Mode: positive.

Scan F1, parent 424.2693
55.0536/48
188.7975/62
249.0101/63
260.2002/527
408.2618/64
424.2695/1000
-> Ion formula C23H38NO6+; adduct and structure open. Retention 3.5 min.
Possible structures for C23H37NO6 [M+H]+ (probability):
CC(CCCNc1ccc(C(=O)OCC2OCC(O)C(O)C2O)cc1)CC(C)(C)C 22%
something else 78%
Assigned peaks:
m/z 55.0536 C4H7+
m/z 260.2002 C17H26NO+ (C6H12O5 lost)
m/z 424.2695 C23H38NO6+ (precursor)

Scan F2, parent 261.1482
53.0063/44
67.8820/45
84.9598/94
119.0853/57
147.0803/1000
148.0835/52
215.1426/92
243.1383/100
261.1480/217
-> Ion formula C16H21O3+; adduct and structure open. Retention 3.7 min.
Assigned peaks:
m/z 119.0853 C9H11+ (C7H10O3 lost)
m/z 147.0803 C10H11O+ (C6H10O2 lost)
m/z 215.1426 C15H19O+ (CH2O2 lost)
m/z 243.1383 C16H19O2+ (H2O lost)
m/z 261.1480 C16H21O3+ (precursor)

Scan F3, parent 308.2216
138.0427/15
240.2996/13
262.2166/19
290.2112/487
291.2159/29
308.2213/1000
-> C18H30NO3+; most likely C18H29NO3 as [M+H]+. No structure assigned. Retention 3.9 min.
Possible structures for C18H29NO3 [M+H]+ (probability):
1-hydroxy-12-(5-hydroxy-6-methylpyridin-2-yl)dodecan-6-one, Cc1nc(CCCCCCC(=O)CCCCCO)ccc1O 6%
12-(4-hydroxyanilino)dodecanoic acid, O=C(O)CCCCCCCCCCCNc1ccc(O)cc1 4%
O=C(O)CC1(CN2CC3(CCCCC3)CC2=O)CCCCC1 3%
something else 87%
Assigned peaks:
m/z 290.2112 C18H28NO2+ (H2O lost)
m/z 308.2213 C18H30NO3+ (precursor)

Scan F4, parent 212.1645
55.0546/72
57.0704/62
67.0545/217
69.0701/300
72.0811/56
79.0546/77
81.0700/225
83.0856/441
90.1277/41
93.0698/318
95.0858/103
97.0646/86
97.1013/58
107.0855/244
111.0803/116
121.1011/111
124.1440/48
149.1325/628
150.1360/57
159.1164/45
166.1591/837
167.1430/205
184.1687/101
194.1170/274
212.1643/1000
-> Ion formula C12H22NO2+; adduct and structure open. Retention 3.9 min.
Assigned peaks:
m/z 55.0546 C4H7+ (C8H15NO2 lost)
m/z 57.0704 C4H9+ (C8H13NO2 lost)
m/z 67.0545 C5H7+ (C7H15NO2 lost)
m/z 69.0701 C5H9+ (C7H13NO2 lost)
m/z 72.0811 C4H10N+ (C8H12O2 lost)
m/z 79.0546 C6H7+ (C6H15NO2 lost)
m/z 81.0700 C6H9+ (C6H13NO2 lost)
m/z 83.0856 C6H11+ (C6H11NO2 lost)
m/z 93.0698 C7H9+ (C5H13NO2 lost)
m/z 95.0858 C7H11+ (C5H11NO2 lost)
m/z 97.0646 C6H9O+ (C6H13NO lost)
m/z 97.1013 C7H13+ (C5H9NO2 lost)
m/z 107.0855 C8H11+ (C4H11NO2 lost)
m/z 111.0803 C7H11O+ (C5H11NO lost)
m/z 121.1011 C9H13+ (C3H9NO2 lost)
m/z 149.1325 C11H17+ (CH5NO2 lost)
m/z 159.1164 C12H15+ (2 H2O + NH3 lost)
m/z 166.1591 C11H20N+ (CH2O2 lost)
m/z 167.1430 C11H19O+ (CH3NO lost)
m/z 184.1687 C11H22NO+ (CO lost)
m/z 212.1643 C12H22NO2+ (precursor)

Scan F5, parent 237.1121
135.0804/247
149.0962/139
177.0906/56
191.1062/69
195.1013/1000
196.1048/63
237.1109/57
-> C13H17O4+; most likely C13H16O4 as [M+H]+. No structure assigned. Retention 4.1 min.
Assigned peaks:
m/z 135.0804 C9H11O+ (C4H6O3 lost)
m/z 149.0962 C10H13O+ (C3H4O3 lost)
m/z 177.0906 C11H13O2+ (C2H4O2 lost)
m/z 191.1062 C12H15O2+ (CH2O2 lost)
m/z 195.1013 C11H15O3+ (C2H2O lost)
m/z 237.1109 C13H17O4+ (precursor)

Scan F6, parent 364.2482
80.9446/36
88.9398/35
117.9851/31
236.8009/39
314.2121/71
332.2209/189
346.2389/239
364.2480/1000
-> C21H34NO4+; most likely C21H33NO4 as [M+H]+. No structure assigned. Class: Prenol lipids. Retention 4.1 min.
Possible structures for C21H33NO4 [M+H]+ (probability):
CCN1CC2CCC(OC)C34C2CC(C13)C1(O)CC(O)C2CC4C1C2O (in silico) 6%
COC1CC2(O)C3CC4C5(C)CCC(O)C4(C4CC1C(O)C42)C3N(C)C5 (in silico) 5%
something else 89%
Assigned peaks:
m/z 314.2121 C20H28NO2+ (CH6O2 lost)
m/z 332.2209 C20H30NO3+ (CH4O lost)
m/z 346.2389 C21H32NO3+ (H2O lost)
m/z 364.2480 C21H34NO4+ (precursor)

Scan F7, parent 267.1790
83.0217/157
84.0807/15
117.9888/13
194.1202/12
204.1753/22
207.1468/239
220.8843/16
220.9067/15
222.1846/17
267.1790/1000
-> No annotation. Retention 4.2 min.

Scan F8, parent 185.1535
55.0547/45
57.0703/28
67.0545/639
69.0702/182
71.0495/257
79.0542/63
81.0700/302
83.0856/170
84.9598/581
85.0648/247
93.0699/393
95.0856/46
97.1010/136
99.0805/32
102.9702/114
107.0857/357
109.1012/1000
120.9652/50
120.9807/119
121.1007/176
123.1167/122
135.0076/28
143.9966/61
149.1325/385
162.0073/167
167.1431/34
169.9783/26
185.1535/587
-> Ion formula C11H21O2+; adduct and structure open. Retention 4.4 min.
Possible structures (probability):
undecane-2,10-dione, CC(=O)CCCCCCCC(C)=O as [M+H]+ 11%
4,6-dihydroxy-9-methyldecan-2-one, CC(=O)CC(O)CC(O)CCC(C)C as [M+H-H2O]+ 4%
something else 85%
Assigned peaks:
m/z 55.0547 C4H7+ (C7H14O2 lost)
m/z 67.0545 C5H7+ (C6H14O2 lost)
m/z 69.0702 C5H9+ (C6H12O2 lost)
m/z 71.0495 C4H7O+ (C7H14O lost)
m/z 79.0542 C6H7+ (C5H14O2 lost)
m/z 81.0700 C6H9+ (C5H12O2 lost)
m/z 83.0856 C6H11+ (C5H10O2 lost)
m/z 85.0648 C5H9O+ (C6H12O lost)
m/z 93.0699 C7H9+ (C4H12O2 lost)
m/z 95.0856 C7H11+ (C4H10O2 lost)
m/z 97.1010 C7H13+ (C4H8O2 lost)
m/z 107.0857 C8H11+ (C3H10O2 lost)
m/z 109.1012 C8H13+ (C3H8O2 lost)
m/z 121.1007 C9H13+ (C2H8O2 lost)
m/z 123.1167 C9H15+ (C2H6O2 lost)
m/z 149.1325 C11H17+ (2 H2O lost)
m/z 185.1535 C11H21O2+ (precursor)

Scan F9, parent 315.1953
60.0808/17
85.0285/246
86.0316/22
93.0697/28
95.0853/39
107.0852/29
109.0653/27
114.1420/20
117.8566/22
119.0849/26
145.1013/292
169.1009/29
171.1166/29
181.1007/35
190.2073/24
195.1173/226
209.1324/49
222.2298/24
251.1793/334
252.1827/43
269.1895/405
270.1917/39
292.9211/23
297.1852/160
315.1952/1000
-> Ion formula C20H27O3+; adduct and structure open. Retention 4.4 min.
Assigned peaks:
m/z 85.0285 C4H5O2+
m/z 93.0697 C7H9+
m/z 95.0853 C7H11+
m/z 107.0852 C8H11+
m/z 109.0653 C7H9O+
m/z 119.0849 C9H11+ (C11H16O3 lost)
m/z 145.1013 C11H13+ (C9H14O3 lost)
m/z 169.1009 C13H13+ (C7H14O3 lost)
m/z 171.1166 C13H15+ (C7H12O3 lost)
m/z 181.1007 C14H13+ (C6H14O3 lost)
m/z 195.1173 C15H15+ (C5H12O3 lost)
m/z 209.1324 C16H17+ (C4H10O3 lost)
m/z 251.1793 C19H23+ (CH2O2 + H2O lost)
m/z 269.1895 C19H25O+ (CH2O2 lost)
m/z 297.1852 C20H25O2+ (H2O lost)
m/z 315.1952 C20H27O3+ (precursor)

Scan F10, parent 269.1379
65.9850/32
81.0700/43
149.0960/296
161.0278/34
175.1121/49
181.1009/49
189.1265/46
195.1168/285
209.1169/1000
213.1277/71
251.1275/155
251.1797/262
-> C14H21O5+; most likely C14H20O5 as [M+H]+. No structure assigned. Retention 4.4 min.
Possible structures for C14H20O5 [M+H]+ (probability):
CCCCCc1oc(CCC(=O)O)c(C(=O)O)c1C 10%
(3-acetyloxy-5-hydroxy-1-adamantyl) acetate, CC(=O)OC12CC3CC(O)(C1)CC(OC(C)=O)(C3)C2 5%
something else 85%
Assigned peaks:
m/z 81.0700 C6H9+ (C8H12O5 lost)
m/z 149.0960 C10H13O+ (C4H8O4 lost)
m/z 175.1121 C12H15O+ (C2H6O4 lost)
m/z 189.1265 C13H17O+ (CH4O4 lost)
m/z 209.1169 C12H17O3+ (C2H4O2 lost)
m/z 251.1275 C14H19O4+ (H2O lost)

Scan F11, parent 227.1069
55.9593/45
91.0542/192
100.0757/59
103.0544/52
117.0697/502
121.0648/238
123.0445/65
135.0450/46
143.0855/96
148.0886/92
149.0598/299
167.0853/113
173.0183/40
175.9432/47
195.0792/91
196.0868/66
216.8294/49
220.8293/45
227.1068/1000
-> Ion formula C15H15O2+; adduct and structure open. Retention 4.4 min.
Assigned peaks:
m/z 91.0542 C7H7+ (C8H8O2 lost)
m/z 103.0544 C8H7+ (C7H8O2 lost)
m/z 117.0697 C9H9+ (C6H6O2 lost)
m/z 121.0648 C8H9O+ (C7H6O lost)
m/z 123.0445 C7H7O2+ (C8H8 lost)
m/z 135.0450 C8H7O2+ (C7H8 lost)
m/z 143.0855 C11H11+ (C4H4O2 lost)
m/z 148.0886 C10H12O+•
m/z 149.0598 C9H9O2+ (C6H6 lost)
m/z 167.0853 C13H11+ (C2H4O2 lost)
m/z 227.1068 C15H15O2+ (precursor)

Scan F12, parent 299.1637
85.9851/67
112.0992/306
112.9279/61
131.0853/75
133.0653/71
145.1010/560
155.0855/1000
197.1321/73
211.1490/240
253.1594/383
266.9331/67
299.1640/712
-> Ion formula C19H23O3+; adduct and structure open. Retention 4.4 min.
Assigned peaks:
m/z 131.0853 C10H11+ (C9H12O3 lost)
m/z 133.0653 C9H9O+ (C10H14O2 lost)
m/z 145.1010 C11H13+ (C8H10O3 lost)
m/z 155.0855 C12H11+ (C7H12O3 lost)
m/z 197.1321 C15H17+ (C4H6O3 lost)
m/z 211.1490 C16H19+ (C3H4O3 lost)
m/z 253.1594 C18H21O+ (CH2O2 lost)
m/z 299.1640 C19H23O3+ (precursor)

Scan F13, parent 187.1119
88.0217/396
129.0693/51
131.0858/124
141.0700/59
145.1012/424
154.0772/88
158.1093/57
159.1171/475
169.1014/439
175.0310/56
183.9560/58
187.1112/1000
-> Ion formula C13H15O+; adduct and structure open. Retention 4.5 min.
Assigned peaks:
m/z 129.0693 C10H9+ (C3H6O lost)
m/z 131.0858 C10H11+ (C3H4O lost)
m/z 141.0700 C11H9+ (C2H6O lost)
m/z 145.1012 C11H13+ (C2H2O lost)
m/z 154.0772 C12H10+•
m/z 158.1093 C12H14+•
m/z 159.1171 C12H15+ (CO lost)
m/z 169.1014 C13H13+ (H2O lost)
m/z 187.1112 C13H15O+ (precursor)

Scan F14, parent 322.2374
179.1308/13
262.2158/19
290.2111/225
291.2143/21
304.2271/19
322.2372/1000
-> C19H32NO3+; most likely C19H31NO3 as [M+H]+. No structure assigned. Retention 4.5 min.
Assigned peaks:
m/z 262.2158 C17H28NO+ (C2H4O2 lost)
m/z 290.2111 C18H28NO2+ (CH4O lost)
m/z 304.2271 C19H30NO2+ (H2O lost)
m/z 322.2372 C19H32NO3+ (precursor)

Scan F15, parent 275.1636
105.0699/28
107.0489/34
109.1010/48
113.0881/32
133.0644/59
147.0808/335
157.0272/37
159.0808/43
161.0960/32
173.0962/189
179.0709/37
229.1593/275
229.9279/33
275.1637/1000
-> Ion formula C17H23O3+; adduct and structure open. Class: Prenol lipids. Retention 4.6 min.
Assigned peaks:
m/z 105.0699 C8H9+ (C9H14O3 lost)
m/z 107.0489 C7H7O+ (C10H16O2 lost)
m/z 109.1010 C8H13+ (C9H10O3 lost)
m/z 133.0644 C9H9O+ (C8H14O2 lost)
m/z 147.0808 C10H11O+ (C7H12O2 lost)
m/z 159.0808 C11H11O+ (C6H12O2 lost)
m/z 161.0960 C11H13O+ (C6H10O2 lost)
m/z 173.0962 C12H13O+ (C5H10O2 lost)
m/z 179.0709 C10H11O3+ (C7H12 lost)
m/z 229.1593 C16H21O+ (CH2O2 lost)
m/z 275.1637 C17H23O3+ (precursor)

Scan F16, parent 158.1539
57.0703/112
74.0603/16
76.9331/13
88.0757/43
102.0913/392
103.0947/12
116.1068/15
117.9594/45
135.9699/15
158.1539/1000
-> C9H20NO+; most likely C9H19NO as [M+H]+. No structure assigned. Retention 4.6 min.
Assigned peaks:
m/z 57.0703 C4H9+ (C5H11NO lost)
m/z 88.0757 C4H10NO+ (C5H10 lost)
m/z 102.0913 C5H12NO+ (C4H8 lost)
m/z 158.1539 C9H20NO+ (precursor)

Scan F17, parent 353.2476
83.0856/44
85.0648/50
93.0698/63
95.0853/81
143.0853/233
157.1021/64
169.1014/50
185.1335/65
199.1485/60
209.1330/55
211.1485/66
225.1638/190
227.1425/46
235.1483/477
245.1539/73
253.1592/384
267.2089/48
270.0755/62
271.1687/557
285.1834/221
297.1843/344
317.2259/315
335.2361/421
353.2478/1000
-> Ion formula C24H33O2+; adduct and structure open. Class: Steroids and steroid derivatives. Retention 4.6 min.
Assigned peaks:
m/z 83.0856 C6H11+
m/z 85.0648 C5H9O+
m/z 93.0698 C7H9+
m/z 95.0853 C7H11+
m/z 143.0853 C11H11+
m/z 157.1021 C12H13+ (C12H20O2 lost)
m/z 169.1014 C13H13+ (C11H20O2 lost)
m/z 199.1485 C15H19+ (C9H14O2 lost)
m/z 209.1330 C16H17+ (C8H16O2 lost)
m/z 211.1485 C16H19+ (C8H14O2 lost)
m/z 225.1638 C17H21+ (C7H12O2 lost)
m/z 227.1425 C16H19O+ (C8H14O lost)
m/z 235.1483 C18H19+ (C6H14O2 lost)
m/z 245.1539 C16H21O2+ (C8H12 lost)
m/z 253.1592 C18H21O+ (C6H12O lost)
m/z 271.1687 C18H23O2+ (C6H10 lost)
m/z 297.1843 C20H25O2+ (C4H8 lost)
m/z 317.2259 C24H29+ (2 H2O lost)
m/z 335.2361 C24H31O+ (H2O lost)
m/z 353.2478 C24H33O2+ (precursor)

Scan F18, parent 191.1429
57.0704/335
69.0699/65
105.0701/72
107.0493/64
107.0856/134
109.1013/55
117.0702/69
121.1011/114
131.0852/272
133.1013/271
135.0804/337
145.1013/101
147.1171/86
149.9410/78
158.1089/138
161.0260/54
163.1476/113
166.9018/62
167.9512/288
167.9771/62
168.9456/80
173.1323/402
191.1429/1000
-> Ion formula C13H19O+; adduct and structure open. Retention 4.9 min.
Assigned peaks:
m/z 57.0704 C4H9+ (C9H10O lost)
m/z 69.0699 C5H9+ (C8H10O lost)
m/z 105.0701 C8H9+ (C5H10O lost)
m/z 107.0493 C7H7O+ (C6H12 lost)
m/z 107.0856 C8H11+ (C5H8O lost)
m/z 109.1013 C8H13+ (C5H6O lost)
m/z 117.0702 C9H9+ (C4H10O lost)
m/z 121.1011 C9H13+ (C4H6O lost)
m/z 131.0852 C10H11+ (C3H8O lost)
m/z 133.1013 C10H13+ (C3H6O lost)
m/z 135.0804 C9H11O+ (C4H8 lost)
m/z 145.1013 C11H13+ (C2H6O lost)
m/z 147.1171 C11H15+ (C2H4O lost)
m/z 158.1089 C12H14+•
m/z 163.1476 C12H19+ (CO lost)
m/z 173.1323 C13H17+ (H2O lost)
m/z 191.1429 C13H19O+ (precursor)

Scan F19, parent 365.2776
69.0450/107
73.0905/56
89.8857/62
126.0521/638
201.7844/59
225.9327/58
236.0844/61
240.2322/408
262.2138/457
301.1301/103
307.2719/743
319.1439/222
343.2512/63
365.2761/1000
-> Lauramidopropyl betaine, CCCCCCCCCCCC(=O)NCCC[N+](C)(C)CC(=O)[O-] or a close isomer (C19H38N2O3, [M+Na]+). Retention 4.9 min.
Possible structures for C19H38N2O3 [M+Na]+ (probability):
Lauramidopropyl betaine, CCCCCCCCCCCC(=O)NCCC[N+](C)(C)CC(=O)[O-] 91%
something else 9%
Assigned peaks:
m/z 69.0450 C3H5N2+
m/z 126.0521 C4H9NNaO2+
m/z 240.2322 C15H30NO+ (C4H8NNaO2 lost)
m/z 262.2138 C15H29NNaO+ (C4H9NO2 lost)
m/z 307.2719 C17H36N2NaO+ (C2H2O2 lost)
m/z 365.2761 C19H38N2NaO3+ (precursor)

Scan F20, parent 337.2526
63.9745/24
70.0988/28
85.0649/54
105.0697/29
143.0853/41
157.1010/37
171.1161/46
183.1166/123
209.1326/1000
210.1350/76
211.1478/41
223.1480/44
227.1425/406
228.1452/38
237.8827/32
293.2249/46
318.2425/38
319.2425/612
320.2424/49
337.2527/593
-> Tentative composition C24H33O+. Retention 4.9 min.
Assigned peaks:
m/z 85.0649 C5H9O+
m/z 143.0853 C11H11+ (C13H22O lost)
m/z 171.1161 C13H15+ (C11H18O lost)
m/z 183.1166 C14H15+ (C10H18O lost)
m/z 209.1326 C16H17+ (C8H16O lost)
m/z 211.1478 C16H19+ (C8H14O lost)
m/z 223.1480 C17H19+ (C7H14O lost)
m/z 227.1425 C16H19O+ (C8H14 lost)
m/z 319.2425 C24H31+ (H2O lost)
m/z 337.2527 C24H33O+ (precursor)

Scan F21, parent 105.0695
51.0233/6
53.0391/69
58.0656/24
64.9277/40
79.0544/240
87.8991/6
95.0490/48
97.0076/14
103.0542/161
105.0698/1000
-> Ion formula C8H9+; adduct and structure open. Retention 4.9 min.
Assigned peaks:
m/z 53.0391 C4H5+ (C4H4 lost)
m/z 79.0544 C6H7+ (C2H2 lost)
m/z 105.0698 C8H9+ (precursor)

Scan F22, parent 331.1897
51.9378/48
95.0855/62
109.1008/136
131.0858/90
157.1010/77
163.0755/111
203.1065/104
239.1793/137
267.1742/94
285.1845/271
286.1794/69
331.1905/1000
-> Ion formula C20H27O4+; adduct and structure open. Retention 5.1 min.
Possible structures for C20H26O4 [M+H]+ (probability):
CC1=C2C=C3CCC4C(C)(C(=O)O)CCCC4(C)C3CC2OC1=O (in silico) 14%
CC(C(=O)O)c1ccc2c(c1)CCC1C(C)(C(=O)O)CCCC21C 7%
something else 79%
Assigned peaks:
m/z 95.0855 C7H11+
m/z 109.1008 C8H13+
m/z 131.0858 C10H11+
m/z 157.1010 C12H13+ (C8H14O4 lost)
m/z 163.0755 C10H11O2+ (C10H16O2 lost)
m/z 203.1065 C13H15O2+ (C7H12O2 lost)
m/z 239.1793 C18H23+ (C2H4O4 lost)
m/z 267.1742 C19H23O+ (CH2O2 + H2O lost)
m/z 285.1845 C19H25O2+ (CH2O2 lost)
m/z 331.1905 C20H27O4+ (precursor)

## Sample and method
Organism or sample type: Rattus norvegicus
Acquired on: Q Exactive
Study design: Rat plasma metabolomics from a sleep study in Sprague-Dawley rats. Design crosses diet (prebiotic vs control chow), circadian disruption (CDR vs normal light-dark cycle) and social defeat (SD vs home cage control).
Preparation in this study: Plasma extracted with methanol-water (4:1); reverse-phase C18 LC-MS/MS, positive electrospray, Q Exactive.
Time: day 60
Method: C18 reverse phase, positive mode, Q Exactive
Light cycle: normal light-dark
Material: blood plasma
Latitude and longitude as deposited: 40.10 N, 102.50 W
Strain: Sprague-Dawley
Treatment: control diet
Extract: methanol-water (4:1)
Project: ONR Primary - Rat - plasma
